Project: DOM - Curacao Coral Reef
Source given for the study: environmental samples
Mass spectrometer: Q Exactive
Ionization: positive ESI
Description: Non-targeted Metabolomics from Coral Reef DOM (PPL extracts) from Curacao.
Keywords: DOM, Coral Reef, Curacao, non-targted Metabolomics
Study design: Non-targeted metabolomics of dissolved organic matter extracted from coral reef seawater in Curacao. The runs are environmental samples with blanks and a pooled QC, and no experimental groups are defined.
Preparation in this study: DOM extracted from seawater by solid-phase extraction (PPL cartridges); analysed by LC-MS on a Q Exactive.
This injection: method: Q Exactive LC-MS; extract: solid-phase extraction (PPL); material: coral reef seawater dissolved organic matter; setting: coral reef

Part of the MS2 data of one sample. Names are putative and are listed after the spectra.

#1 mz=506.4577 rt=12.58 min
81.0701,16 (C6H9+)
83.0858,7 (C6H11+)
85.0650,4
91.0544,6 (C7H7+)
93.0700,29 (C7H9+)
95.0855,5 (C7H11+)
97.1014,7 (C7H13+)
107.0856,86 (C8H11+)
109.1012,14 (C8H13+)
121.1014,4 (C9H13+)
123.1169,100 (C9H15+)
133.1013,22 (C10H13+)
135.1166,4 (C10H15+)
150.1280,6 (C10H16N+)
151.1119,42 (C10H15O+)
168.1385,33 (C10H18NO+)
169.1225,16 (C10H17O2+)
303.3040,7 (C22H39+)
321.3154,10 (C22H41O+)
338.3419,36 (C22H44NO+)
371.1646,5
488.4458,20 (C32H58NO2+)
#2 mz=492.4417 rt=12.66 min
81.0702,3 (C6H9+)
83.0856,2 (C6H11+)
91.0541,2
93.0700,3 (C7H9+)
95.0856,6 (C7H11+)
107.0855,1 (C8H11+)
109.1013,17 (C8H13+)
111.1170,3 (C8H15+)
119.0857,4
121.1013,2 (C9H13+)
133.1011,2
135.1165,2 (C10H15+)
136.1122,3
137.0961,6
154.1228,78 (C9H16NO+)
156.1389,1
171.1500,2
172.1334,100 (C9H18NO2+)
456.4175,3
457.4032,7
474.4309,11
492.4416,36 (C31H58NO3+ (precursor))
#3 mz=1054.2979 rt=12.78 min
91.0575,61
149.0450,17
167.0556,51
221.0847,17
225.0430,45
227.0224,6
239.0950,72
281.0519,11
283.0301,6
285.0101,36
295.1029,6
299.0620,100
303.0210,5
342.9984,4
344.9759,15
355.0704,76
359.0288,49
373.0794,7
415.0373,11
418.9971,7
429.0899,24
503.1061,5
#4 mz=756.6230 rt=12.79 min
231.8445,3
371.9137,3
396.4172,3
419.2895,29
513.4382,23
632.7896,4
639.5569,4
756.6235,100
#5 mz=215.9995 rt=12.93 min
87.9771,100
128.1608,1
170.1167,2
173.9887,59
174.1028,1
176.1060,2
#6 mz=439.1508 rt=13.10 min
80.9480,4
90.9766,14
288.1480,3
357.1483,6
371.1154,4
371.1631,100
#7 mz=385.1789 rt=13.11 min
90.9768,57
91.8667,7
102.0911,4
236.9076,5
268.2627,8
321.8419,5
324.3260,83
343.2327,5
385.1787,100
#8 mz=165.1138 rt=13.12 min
83.0606,30 (C4H7N2+)
101.0255,2
107.0605,80 (C6H7N2+)
113.9640,3
114.9664,1
122.0712,1
123.0918,6 (C7H11N2+)
124.0870,34 (C6H10N3+)
125.0711,2
147.0913,2
148.0870,100 (C8H10N3+)
165.1136,74 (C8H13N4+ (precursor))
#9 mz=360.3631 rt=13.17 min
91.0544,42 (C7H7+)
163.0756,1
206.9288,1
224.9413,2
230.8764,1
232.9287,2
268.3001,26 (C18H38N+)
308.8086,2
314.8174,1
336.8073,1
360.3629,100 (C25H46N+ (precursor))
#10 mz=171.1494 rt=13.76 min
83.0498,2
83.0858,17 (C6H11+)
88.9528,25
89.0711,75 (C3H9N2O+)
93.0700,7 (C7H9+)
95.0857,3 (C7H11+)
97.0078,5
97.0651,4 (C6H9O+)
100.1121,4 (C6H14N+)
106.9630,5
107.0856,6 (C8H11+)
109.0646,2
111.0442,5
111.0804,13 (C7H11O+)
125.0600,2
125.0963,12 (C8H13O+)
130.0087,3
143.0862,2
147.9449,2
148.0185,5
153.0912,6
171.1494,100 (C9H19N2O+ (precursor))
#11 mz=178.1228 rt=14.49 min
83.0857,2 (C6H11+)
88.0218,6
90.9478,2
91.0543,15 (C7H7+)
97.1013,4 (C7H13+)
105.0336,10 (C7H5O+)
107.0857,1
113.9639,3
114.1426,1
119.0492,43 (C8H7O+)
125.0960,2 (C8H13O+)
129.9519,2
131.9741,1
136.9467,1
146.9616,1
147.9629,2
149.0238,4
150.0269,19
153.9558,1
159.9696,1
172.9525,1
178.1227,100 (C11H16NO+ (precursor))

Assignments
1 (506.4577): Composition C32H60NO3+; not identified further.
2 (492.4417): Level 3: related to FA 22:1 amide of gamma-aminobutyric acid, with +C5H8 (+68.0626 Da). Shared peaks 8, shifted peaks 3. Formula C31H57NO3, [M+H]+. Treat the relationship as a lead only.
3 (1054.2979): No annotation.
4 (756.6230): Not annotated.
5 (215.9995): No annotation.
6 (439.1508): Not annotated.
7 (385.1789): Unassigned.
8 (165.1138): Composition C8H13N4+; not identified further.
9 (360.3631): [M]+ of C25H46N: Cetalkonium, CCCCCCCCCCCCCCCC[N+](C)(C)Cc1ccccc1, or an isomer much like it. Likely class: Benzene and substituted derivatives.
Structure candidates for C25H46N [M]+, most likely first: Cetalkonium, CCCCCCCCCCCCCCCC[N+](C)(C)Cc1ccccc1: 93%; something else: 7%
10 (171.1494): C9H19N2O+; most likely C9H18N2O as [M+H]+. No structure assigned.
11 (178.1228): Composition C11H16NO+; not identified further.
Structure candidates for C11H16NO [M]+, most likely first: trimethyl(phenacyl)azanium, C[N+](C)(C)CC(=O)c1ccccc1: 51%; something else: 49%
